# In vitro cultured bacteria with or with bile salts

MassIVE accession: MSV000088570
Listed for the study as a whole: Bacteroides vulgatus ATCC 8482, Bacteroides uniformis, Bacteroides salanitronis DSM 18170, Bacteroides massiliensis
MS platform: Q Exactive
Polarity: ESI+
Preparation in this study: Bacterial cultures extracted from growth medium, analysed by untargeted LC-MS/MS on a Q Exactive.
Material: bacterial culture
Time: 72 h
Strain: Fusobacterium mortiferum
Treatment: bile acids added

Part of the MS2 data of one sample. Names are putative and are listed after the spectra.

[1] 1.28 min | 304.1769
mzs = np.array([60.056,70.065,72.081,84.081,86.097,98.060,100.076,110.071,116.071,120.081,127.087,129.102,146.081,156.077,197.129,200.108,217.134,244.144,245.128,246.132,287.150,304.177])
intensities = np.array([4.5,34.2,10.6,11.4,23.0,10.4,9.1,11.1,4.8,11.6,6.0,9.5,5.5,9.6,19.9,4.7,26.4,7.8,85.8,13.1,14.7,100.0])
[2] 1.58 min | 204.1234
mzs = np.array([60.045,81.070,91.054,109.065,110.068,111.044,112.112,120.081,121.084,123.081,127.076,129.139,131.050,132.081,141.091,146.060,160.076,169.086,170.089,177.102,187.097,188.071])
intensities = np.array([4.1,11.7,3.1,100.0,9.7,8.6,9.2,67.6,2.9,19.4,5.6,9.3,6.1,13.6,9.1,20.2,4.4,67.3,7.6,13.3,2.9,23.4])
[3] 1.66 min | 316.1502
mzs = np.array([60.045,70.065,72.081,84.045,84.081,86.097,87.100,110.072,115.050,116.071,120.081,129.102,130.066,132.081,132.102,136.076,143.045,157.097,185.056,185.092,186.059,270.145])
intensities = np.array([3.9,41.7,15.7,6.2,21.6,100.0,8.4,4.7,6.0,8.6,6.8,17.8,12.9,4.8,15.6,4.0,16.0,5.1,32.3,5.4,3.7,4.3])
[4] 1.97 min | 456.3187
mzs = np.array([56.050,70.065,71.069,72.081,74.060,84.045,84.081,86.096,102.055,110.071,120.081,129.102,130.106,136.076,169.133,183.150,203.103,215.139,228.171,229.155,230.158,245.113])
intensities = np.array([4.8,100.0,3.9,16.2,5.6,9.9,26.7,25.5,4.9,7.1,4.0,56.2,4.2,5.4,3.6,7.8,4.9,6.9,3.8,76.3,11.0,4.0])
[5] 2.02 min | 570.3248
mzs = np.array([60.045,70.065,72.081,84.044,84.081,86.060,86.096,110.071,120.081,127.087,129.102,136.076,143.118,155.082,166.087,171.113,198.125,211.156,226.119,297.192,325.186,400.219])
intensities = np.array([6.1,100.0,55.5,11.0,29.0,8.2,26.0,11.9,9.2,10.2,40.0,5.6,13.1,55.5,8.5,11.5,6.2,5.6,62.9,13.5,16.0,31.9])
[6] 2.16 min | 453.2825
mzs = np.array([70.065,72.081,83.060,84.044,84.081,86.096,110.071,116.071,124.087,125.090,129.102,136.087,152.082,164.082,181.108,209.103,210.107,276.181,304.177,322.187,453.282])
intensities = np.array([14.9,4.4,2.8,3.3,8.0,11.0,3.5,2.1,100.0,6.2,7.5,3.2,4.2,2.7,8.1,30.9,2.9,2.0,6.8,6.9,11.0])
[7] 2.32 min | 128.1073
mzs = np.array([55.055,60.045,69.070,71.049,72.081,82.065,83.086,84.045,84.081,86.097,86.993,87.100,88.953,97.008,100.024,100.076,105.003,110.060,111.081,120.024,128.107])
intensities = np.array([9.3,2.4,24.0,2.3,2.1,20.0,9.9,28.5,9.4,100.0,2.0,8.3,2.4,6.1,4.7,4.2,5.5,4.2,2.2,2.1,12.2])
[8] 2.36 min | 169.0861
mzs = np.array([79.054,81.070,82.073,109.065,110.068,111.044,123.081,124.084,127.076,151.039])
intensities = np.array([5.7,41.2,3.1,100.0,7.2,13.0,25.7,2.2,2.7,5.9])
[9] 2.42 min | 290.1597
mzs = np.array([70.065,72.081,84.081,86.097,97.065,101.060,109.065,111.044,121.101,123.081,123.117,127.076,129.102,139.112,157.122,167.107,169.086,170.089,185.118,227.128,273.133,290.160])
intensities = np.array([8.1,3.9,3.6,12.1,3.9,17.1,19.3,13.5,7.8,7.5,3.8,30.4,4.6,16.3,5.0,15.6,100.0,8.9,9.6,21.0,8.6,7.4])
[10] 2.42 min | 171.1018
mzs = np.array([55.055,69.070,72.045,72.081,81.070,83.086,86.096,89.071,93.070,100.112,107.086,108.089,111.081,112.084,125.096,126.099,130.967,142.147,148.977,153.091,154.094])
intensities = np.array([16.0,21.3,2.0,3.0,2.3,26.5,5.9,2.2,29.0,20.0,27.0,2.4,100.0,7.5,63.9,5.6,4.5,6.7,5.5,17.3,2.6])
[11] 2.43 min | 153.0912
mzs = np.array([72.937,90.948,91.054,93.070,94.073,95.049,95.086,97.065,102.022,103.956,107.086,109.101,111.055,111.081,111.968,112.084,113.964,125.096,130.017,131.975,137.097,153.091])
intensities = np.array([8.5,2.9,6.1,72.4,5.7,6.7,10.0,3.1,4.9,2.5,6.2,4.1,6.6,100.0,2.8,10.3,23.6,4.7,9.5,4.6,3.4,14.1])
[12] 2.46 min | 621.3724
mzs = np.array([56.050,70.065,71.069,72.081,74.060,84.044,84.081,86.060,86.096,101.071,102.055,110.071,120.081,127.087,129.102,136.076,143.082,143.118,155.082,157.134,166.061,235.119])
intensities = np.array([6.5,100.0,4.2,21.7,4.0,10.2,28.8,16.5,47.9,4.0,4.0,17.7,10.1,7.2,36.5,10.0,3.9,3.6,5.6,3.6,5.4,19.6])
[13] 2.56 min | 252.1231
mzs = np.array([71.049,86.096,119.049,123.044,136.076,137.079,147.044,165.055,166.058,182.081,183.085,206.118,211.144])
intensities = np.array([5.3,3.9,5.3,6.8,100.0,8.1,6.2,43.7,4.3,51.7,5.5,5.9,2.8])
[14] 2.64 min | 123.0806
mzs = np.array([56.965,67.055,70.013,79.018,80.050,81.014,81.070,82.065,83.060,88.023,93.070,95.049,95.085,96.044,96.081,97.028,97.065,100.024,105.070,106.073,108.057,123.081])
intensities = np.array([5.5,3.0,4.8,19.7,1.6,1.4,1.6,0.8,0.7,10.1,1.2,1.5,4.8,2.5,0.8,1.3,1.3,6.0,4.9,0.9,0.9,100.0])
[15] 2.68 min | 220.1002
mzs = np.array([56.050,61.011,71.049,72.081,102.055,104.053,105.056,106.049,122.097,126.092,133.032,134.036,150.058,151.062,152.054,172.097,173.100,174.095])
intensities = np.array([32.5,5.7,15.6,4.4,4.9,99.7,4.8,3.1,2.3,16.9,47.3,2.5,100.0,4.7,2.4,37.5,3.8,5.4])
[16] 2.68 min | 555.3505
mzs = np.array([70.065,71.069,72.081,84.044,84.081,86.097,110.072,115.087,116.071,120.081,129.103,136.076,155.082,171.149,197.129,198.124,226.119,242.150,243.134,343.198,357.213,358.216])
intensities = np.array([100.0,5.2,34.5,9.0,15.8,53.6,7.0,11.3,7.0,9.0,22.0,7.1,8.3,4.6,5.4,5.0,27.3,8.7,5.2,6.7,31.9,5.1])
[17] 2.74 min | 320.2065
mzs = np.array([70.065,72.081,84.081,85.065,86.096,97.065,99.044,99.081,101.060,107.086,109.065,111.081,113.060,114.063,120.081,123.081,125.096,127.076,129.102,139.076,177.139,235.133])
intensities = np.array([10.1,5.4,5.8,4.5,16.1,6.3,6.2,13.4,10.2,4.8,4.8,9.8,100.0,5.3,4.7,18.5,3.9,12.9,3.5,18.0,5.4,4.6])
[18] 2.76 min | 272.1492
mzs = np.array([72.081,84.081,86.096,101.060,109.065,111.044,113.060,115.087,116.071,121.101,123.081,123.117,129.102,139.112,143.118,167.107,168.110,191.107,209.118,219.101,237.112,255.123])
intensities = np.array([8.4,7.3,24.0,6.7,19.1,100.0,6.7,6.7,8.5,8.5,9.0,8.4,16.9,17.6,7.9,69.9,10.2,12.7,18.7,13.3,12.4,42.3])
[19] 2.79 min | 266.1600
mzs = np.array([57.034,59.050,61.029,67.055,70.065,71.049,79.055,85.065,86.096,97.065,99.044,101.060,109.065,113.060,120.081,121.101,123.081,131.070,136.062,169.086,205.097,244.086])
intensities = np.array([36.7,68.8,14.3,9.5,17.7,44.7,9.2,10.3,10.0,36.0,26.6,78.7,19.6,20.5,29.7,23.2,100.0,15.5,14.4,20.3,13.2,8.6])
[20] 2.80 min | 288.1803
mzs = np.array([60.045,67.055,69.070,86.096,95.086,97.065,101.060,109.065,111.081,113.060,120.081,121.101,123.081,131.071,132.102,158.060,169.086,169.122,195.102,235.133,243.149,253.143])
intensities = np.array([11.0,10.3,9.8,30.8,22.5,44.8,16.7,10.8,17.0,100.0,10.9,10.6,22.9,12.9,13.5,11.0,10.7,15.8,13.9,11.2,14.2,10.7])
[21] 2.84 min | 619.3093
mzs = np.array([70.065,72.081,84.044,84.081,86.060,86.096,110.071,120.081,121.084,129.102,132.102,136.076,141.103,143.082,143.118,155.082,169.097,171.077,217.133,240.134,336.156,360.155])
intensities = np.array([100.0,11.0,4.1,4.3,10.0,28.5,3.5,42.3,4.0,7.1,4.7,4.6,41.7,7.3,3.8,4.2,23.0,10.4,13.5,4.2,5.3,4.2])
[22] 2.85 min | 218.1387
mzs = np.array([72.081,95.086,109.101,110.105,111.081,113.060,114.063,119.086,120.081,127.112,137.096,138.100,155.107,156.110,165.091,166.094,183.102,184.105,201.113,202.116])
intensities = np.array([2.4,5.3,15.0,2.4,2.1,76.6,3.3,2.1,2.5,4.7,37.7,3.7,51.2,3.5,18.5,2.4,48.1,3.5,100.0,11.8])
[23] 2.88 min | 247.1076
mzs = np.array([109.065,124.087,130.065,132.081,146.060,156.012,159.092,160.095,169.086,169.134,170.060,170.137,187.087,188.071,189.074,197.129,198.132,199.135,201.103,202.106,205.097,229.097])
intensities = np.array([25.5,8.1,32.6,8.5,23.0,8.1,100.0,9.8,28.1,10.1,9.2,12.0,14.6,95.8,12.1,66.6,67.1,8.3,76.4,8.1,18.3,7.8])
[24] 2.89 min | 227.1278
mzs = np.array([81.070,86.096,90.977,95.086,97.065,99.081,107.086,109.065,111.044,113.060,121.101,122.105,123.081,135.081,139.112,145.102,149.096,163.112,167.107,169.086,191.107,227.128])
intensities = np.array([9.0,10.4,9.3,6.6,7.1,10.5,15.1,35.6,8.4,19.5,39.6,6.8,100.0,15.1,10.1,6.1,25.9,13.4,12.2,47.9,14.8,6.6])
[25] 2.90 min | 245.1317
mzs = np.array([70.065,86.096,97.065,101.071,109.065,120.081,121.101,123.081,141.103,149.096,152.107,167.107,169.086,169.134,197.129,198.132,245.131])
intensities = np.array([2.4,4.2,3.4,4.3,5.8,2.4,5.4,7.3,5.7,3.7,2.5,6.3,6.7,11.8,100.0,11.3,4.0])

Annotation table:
1 (304.1769): Likely formula C15H21N5O2 ([M+H]+, ion C15H22N5O2+). Likely class: Carboxylic acids and derivatives.
Candidates for C15H21N5O2 [M+H]+, with the chance of each: N=C(N)NCCCC1NC(=O)C(Cc2ccccc2)NC1=O (0.49) | other (0.51)
Peak assignments: 304.177 = C15H22N5O2+ (precursor) | 287.150 = C15H19N4O2+ | 245.128 = C14H17N2O2+ | 244.144 = C14H18N3O+ | 217.134 = C13H17N2O+ | 200.108 = C13H14NO+ | 197.129 = C10H17N2O2+ | 156.077 = C6H10N3O2+ | 129.102 = C6H13N2O+ | 127.087 = C6H11N2O+ | 120.081 = C8H10N+ | 116.071 = C5H10NO2+ | 110.071 = C5H8N3+ | 100.076 = C5H10NO+ | 98.060 = C5H8NO+ | 86.097 = C5H12N+ | 84.081 = C5H10N+ | 72.081 = C4H10N+ | 70.065 = C4H8N+
2 (204.1234): The ion is C9H18NO4+.
Peak assignments: 169.086 = C9H13O3+ | 141.091 = C8H13O2+ | 127.076 = C7H11O2+ | 123.081 = C8H11O+ | 111.044 = C6H7O2+ | 109.065 = C7H9O+ | 81.070 = C6H9+
3 (316.1502): Likely formula C13H21N3O6 ([M+H]+, ion C13H22N3O6+). Estimated probability 0.95.
Peak assignments: 270.145 = C12H20N3O4+ | 185.092 = C8H13N2O3+ | 185.056 = C7H9N2O4+ | 157.097 = C7H13N2O2+ | 143.045 = C5H7N2O3+ | 136.076 = C8H10NO+ | 132.102 = C6H14NO2+ | 132.081 = C9H10N+ | 130.066 = C9H8N+ | 129.102 = C6H13N2O+ | 120.081 = C8H10N+ | 116.071 = C5H10NO2+ | 115.050 = C4H7N2O2+ | 110.072 = C5H8N3+ | 86.097 = C5H12N+ | 84.081 = C5H10N+ | 84.045 = C4H6NO+ | 72.081 = C4H10N+ | 70.065 = C4H8N+
4 (456.3187): The ion is C22H42N5O5+. Likely class: Carboxylic acids and derivatives. Estimated probability 0.99.
Peak assignments: 245.113 = C10H17N2O5+ | 229.155 = C11H21N2O3+ | 215.139 = C10H19N2O3+ | 203.103 = C8H15N2O4+ | 183.150 = C10H19N2O+ | 136.076 = C8H10NO+ | 129.102 = C6H13N2O+ | 110.071 = C5H8N3+ | 102.055 = C4H8NO2+ | 86.096 = C5H12N+ | 84.081 = C5H10N+ | 84.045 = C4H6NO+ | 74.060 = C3H8NO+ | 72.081 = C4H10N+ | 70.065 = C4H8N+ | 56.050 = C3H6N+
5 (570.3248): Likely formula C25H43N7O8 ([M+H]+, ion C25H44N7O8+). Estimated probability 0.98.
Peak assignments: 400.219 = C17H30N5O6+ | 226.119 = C10H16N3O3+ | 211.156 = C10H19N4O+ | 198.125 = C9H16N3O2+ | 171.113 = C8H15N2O2+ | 166.087 = C9H12NO2+ | 155.082 = C7H11N2O2+ | 143.118 = C7H15N2O+ | 136.076 = C8H10NO+ | 129.102 = C6H13N2O+ | 127.087 = C6H11N2O+ | 120.081 = C8H10N+ | 110.071 = C5H8N3+ | 86.096 = C5H12N+ | 86.060 = C4H8NO+ | 84.081 = C5H10N+ | 84.044 = C4H6NO+ | 72.081 = C4H10N+ | 70.065 = C4H8N+ | 60.045 = C2H6NO+
6 (453.2825): Likely formula C21H36N6O5 ([M+H]+, ion C21H37N6O5+). Estimated probability 0.93.
Peak assignments: 453.282 = C21H37N6O5+ (precursor) | 322.187 = C15H24N5O3+ | 304.177 = C15H22N5O2+ | 209.103 = C9H13N4O2+ | 181.108 = C8H13N4O+ | 152.082 = C7H10N3O+ | 129.102 = C6H13N2O+ | 124.087 = C6H10N3+ | 86.096 = C5H12N+ | 84.081 = C5H10N+ | 72.081 = C4H10N+ | 70.065 = C4H8N+
7 (128.1073): The ion is C7H14NO+.
Candidates, with the chance of each: 3-Amino-5-methylhexanoic acid, CC(C)CC(N)CC(=O)O as [M+H-H2O]+ (0.24) | 4-butylazetidin-2-one, CCCCC1CC(=O)N1 as [M+H]+ (0.05) | 3-Amino-4-methylhexanoic acid, CCC(C)C(N)CC(=O)O as [M+H-H2O]+ (0.04) | 4-(2-methylpropyl)azetidin-2-one, CC(C)CC1CC(=O)N1 as [M+H]+ (0.03) | other (0.64)
Peak assignments: 128.107 = C7H14NO+ (precursor) | 100.076 = C5H10NO+ | 86.097 = C5H12N+ | 84.081 = C5H10N+ | 84.045 = C4H6NO+ | 83.086 = C6H11+ | 82.065 = C5H8N+ | 69.070 = C5H9+ | 55.055 = C4H7+
8 (169.0861): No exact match. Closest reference: 4-hydroxy-3-methylbenzoic acid, Cc1cc(C(=O)O)ccc1O ([M+H]+ 153.0546), shifted by +16.0313 (+CH4). Formula C9H12O3, [M+H]+. Treat the relationship as a lead only. Possibly an in-source product of 9.
Peak assignments: 127.076 = C7H11O2+ | 123.081 = C8H11O+ | 111.044 = C6H7O2+ | 109.065 = C7H9O+ | 81.070 = C6H9+ | 79.054 = C6H7+
9 (290.1597): The ion is C13H24NO6+. Estimated probability 0.99.
Peak assignments: 290.160 = C13H24NO6+ (precursor) | 273.133 = C13H21O6+ | 227.128 = C12H19O4+ | 185.118 = C10H17O3+ | 169.086 = C9H13O3+ | 167.107 = C10H15O2+ | 157.122 = C9H17O2+ | 139.112 = C9H15O+ | 127.076 = C7H11O2+ | 123.081 = C8H11O+ | 121.101 = C9H13+ | 111.044 = C6H7O2+ | 109.065 = C7H9O+ | 101.060 = C5H9O2+
10 (171.1018): Likely formula C9H14O3 ([M+H]+, ion C9H15O3+).
Peak assignments: 153.091 = C9H13O2+ | 125.096 = C8H13O+ | 111.081 = C7H11O+ | 107.086 = C8H11+ | 93.070 = C7H9+ | 83.086 = C6H11+ | 69.070 = C5H9+ | 55.055 = C4H7+
11 (153.0912): The ion is C9H13O2+.
Peak assignments: 153.091 = C9H13O2+ (precursor) | 125.096 = C8H13O+ | 111.081 = C7H11O+ | 109.101 = C8H13+ | 107.086 = C8H11+ | 95.086 = C7H11+ | 95.049 = C6H7O+ | 93.070 = C7H9+ | 91.054 = C7H7+
12 (621.3724): The ion is C29H49N8O7+. Estimated probability 0.91.
Peak assignments: 166.061 = C7H8N3O2+ | 155.082 = C7H11N2O2+ | 136.076 = C8H10NO+ | 129.102 = C6H13N2O+ | 127.087 = C6H11N2O+ | 120.081 = C8H10N+ | 110.071 = C5H8N3+ | 102.055 = C4H8NO2+ | 86.096 = C5H12N+ | 86.060 = C4H8NO+ | 84.081 = C5H10N+ | 84.044 = C4H6NO+ | 74.060 = C3H8NO+ | 72.081 = C4H10N+ | 70.065 = C4H8N+ | 56.050 = C3H6N+
13 (252.1231): [M+H]+ of Tyr-C4:0 (C13H17NO4); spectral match. CCCC(=O)NC(Cc1ccc(O)cc1)C(=O)O.
Peak assignments: 206.118 = C12H16NO2+ | 182.081 = C9H12NO3+ | 165.055 = C9H9O3+ | 147.044 = C9H7O2+ | 136.076 = C8H10NO+ tyrosine immonium | 123.044 = C7H7O2+ | 119.049 = C8H7O+ | 71.049 = C4H7O+
14 (123.0806): Likely formula C8H10O ([M+H]+, ion C8H11O+). Estimated probability 0.97.
Peak assignments: 123.081 = C8H11O+ (precursor) | 105.070 = C8H9+ | 97.065 = C6H9O+ | 95.085 = C7H11+ | 95.049 = C6H7O+ | 93.070 = C7H9+ | 81.070 = C6H9+ | 79.018 = C5H3O+ | 67.055 = C5H7+
15 (220.1002): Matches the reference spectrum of Met-C4:0. Formula C9H17NO3S, ion [M+H]+, structure CCCC(=O)NC(CCSC)C(=O)O.
Peak assignments: 174.095 = C8H16NOS+ | 172.097 = C8H14NO3+ | 150.058 = C5H12NO2S+ | 133.032 = C5H9O2S+ | 126.092 = C7H12NO+ | 104.053 = C4H10NS+ | 102.055 = C4H8NO2+ | 71.049 = C4H7O+ | 61.011 = C2H5S+ | 56.050 = C3H6N+
16 (555.3505): Likely formula C26H46N6O7 ([M+H]+, ion C26H47N6O7+). Estimated probability 0.97.
Peak assignments: 357.213 = C16H29N4O5+ | 343.198 = C15H27N4O5+ | 243.134 = C11H19N2O4+ | 242.150 = C11H20N3O3+ | 226.119 = C10H16N3O3+ | 198.124 = C9H16N3O2+ | 197.129 = C10H17N2O2+ | 171.149 = C9H19N2O+ | 155.082 = C7H11N2O2+ | 136.076 = C8H10NO+ | 129.103 = C6H13N2O+ | 120.081 = C8H10N+ | 116.071 = C5H10NO2+ | 115.087 = C5H11N2O+ | 110.072 = C5H8N3+ | 86.097 = C5H12N+ | 84.081 = C5H10N+ | 84.044 = C4H6NO+ | 72.081 = C4H10N+ | 70.065 = C4H8N+
17 (320.2065): Likely formula C15H26O6 ([M+NH4]+, ion C15H30NO6+). Estimated probability 0.93.
Candidates for C15H26O6 [M+NH4]+, with the chance of each: CC1(C)OCC(C2OC(C)(C)OC2C2COC(C)(C)O2)O1 (0.10) | other (0.90)
Peak assignments: 235.133 = C14H19O3+ | 139.076 = C8H11O2+ | 127.076 = C7H11O2+ | 123.081 = C8H11O+ | 113.060 = C6H9O2+ | 111.081 = C7H11O+ | 109.065 = C7H9O+ | 107.086 = C8H11+ | 101.060 = C5H9O2+ | 99.081 = C6H11O+ | 99.044 = C5H7O2+ | 97.065 = C6H9O+ | 85.065 = C5H9O+
18 (272.1492): The ion is C13H22NO5+. Estimated probability 1.00.
Peak assignments: 255.123 = C13H19O5+ | 237.112 = C13H17O4+ | 219.101 = C13H15O3+ | 209.118 = C12H17O3+ | 191.107 = C12H15O2+ | 167.107 = C10H15O2+ | 139.112 = C9H15O+ | 123.117 = C9H15+ | 123.081 = C8H11O+ | 121.101 = C9H13+ | 113.060 = C6H9O2+ | 111.044 = C6H7O2+ | 109.065 = C7H9O+ | 101.060 = C5H9O2+
19 (266.1600): The ion is C11H24NO6+.
Peak assignments: 169.086 = C9H13O3+ | 131.070 = C6H11O3+ | 123.081 = C8H11O+ | 121.101 = C9H13+ | 113.060 = C6H9O2+ | 109.065 = C7H9O+ | 101.060 = C5H9O2+ | 99.044 = C5H7O2+ | 97.065 = C6H9O+ | 85.065 = C5H9O+ | 79.055 = C6H7+ | 71.049 = C4H7O+ | 67.055 = C5H7+ | 61.029 = C2H5O2+ | 59.050 = C3H7O+ | 57.034 = C3H5O+
20 (288.1803): The ion is C14H26NO5+. Estimated probability 0.99.
Peak assignments: 253.143 = C14H21O4+ | 235.133 = C14H19O3+ | 195.102 = C11H15O3+ | 169.122 = C10H17O2+ | 169.086 = C9H13O3+ | 158.060 = C10H8NO+ | 131.071 = C6H11O3+ | 123.081 = C8H11O+ | 121.101 = C9H13+ | 113.060 = C6H9O2+ | 111.081 = C7H11O+ | 109.065 = C7H9O+ | 101.060 = C5H9O2+ | 97.065 = C6H9O+ | 95.086 = C7H11+ | 69.070 = C5H9+ | 67.055 = C5H7+
21 (619.3093): Likely formula C29H42N6O9 ([M+H]+, ion C29H43N6O9+). Likely class: Polypeptides. Estimated probability 0.96.
Peak assignments: 360.155 = C18H22N3O5+ | 336.156 = C16H22N3O5+ | 240.134 = C11H18N3O3+ | 217.133 = C13H17N2O+ | 171.077 = C7H11N2O3+ | 169.097 = C8H13N2O2+ | 155.082 = C7H11N2O2+ | 143.082 = C6H11N2O2+ | 141.103 = C7H13N2O+ | 136.076 = C8H10NO+ | 132.102 = C6H14NO2+ | 129.102 = C6H13N2O+ | 120.081 = C8H10N+ | 86.096 = C5H12N+ | 86.060 = C4H8NO+ | 84.081 = C5H10N+ | 84.044 = C4H6NO+ | 72.081 = C4H10N+ | 70.065 = C4H8N+
22 (218.1387): The ion is C10H20NO4+.
Peak assignments: 201.113 = C10H17O4+ | 183.102 = C10H15O3+ | 165.091 = C10H13O2+ | 155.107 = C9H15O2+ | 137.096 = C9H13O+ | 127.112 = C8H15O+ | 113.060 = C6H9O2+ | 109.101 = C8H13+ | 95.086 = C7H11+
23 (247.1076): Formula C13H14N2O3, ion [M+H]+. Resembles N-Acetyltryptophan (CC(O)=NC(Cc1c[nH]c2ccccc12)C(=O)O) but not peak for peak; possibly an isomer.
Peak assignments: 229.097 = C13H13N2O2+ | 205.097 = C11H13N2O2+ | 201.103 = C12H13N2O+ | 188.071 = C11H10NO2+ | 187.087 = C11H11N2O+ | 170.060 = C11H8NO+ | 159.092 = C10H11N2+ | 146.060 = C9H8NO+ | 132.081 = C9H10N+ | 130.065 = C9H8N+
24 (227.1278): Formula only (level 4): ion C12H19O4+; adduct uncertain.
Peak assignments: 227.128 = C12H19O4+ (precursor) | 191.107 = C12H15O2+ | 169.086 = C9H13O3+ | 167.107 = C10H15O2+ | 163.112 = C11H15O+ | 149.096 = C10H13O+ | 145.102 = C11H13+ | 139.112 = C9H15O+ | 135.081 = C9H11O+ | 123.081 = C8H11O+ | 121.101 = C9H13+ | 113.060 = C6H9O2+ | 111.044 = C6H7O2+ | 109.065 = C7H9O+ | 107.086 = C8H11+ | 99.081 = C6H11O+ | 97.065 = C6H9O+ | 95.086 = C7H11+ | 81.070 = C6H9+
25 (245.1317): Likely formula C11H20N2O2S ([M+H]+, ion C11H21N2O2S+). Estimated probability 0.98.
Candidates for C11H20N2O2S [M+H]+, with the chance of each: cyclo(L-leucyl-methionyl), CSCCC1NC(=O)C(CC(C)C)NC1=O (0.10) | 3-butan-2-yl-6-(2-methylsulfanylethyl)piperazine-2,5-dione, CCC(C)C1NC(=O)C(CCSC)NC1=O (in silico) (0.04) | other (0.86)
Peak assignments: 245.131 = C11H21N2O2S+ (precursor) | 197.129 = C10H17N2O2+ | 169.134 = C9H17N2O+ | 167.107 = C10H15O2+ | 141.103 = C7H13N2O+ | 123.081 = C8H11O+ | 121.101 = C9H13+ | 109.065 = C7H9O+ | 101.071 = C4H9N2O+ | 86.096 = C5H12N+
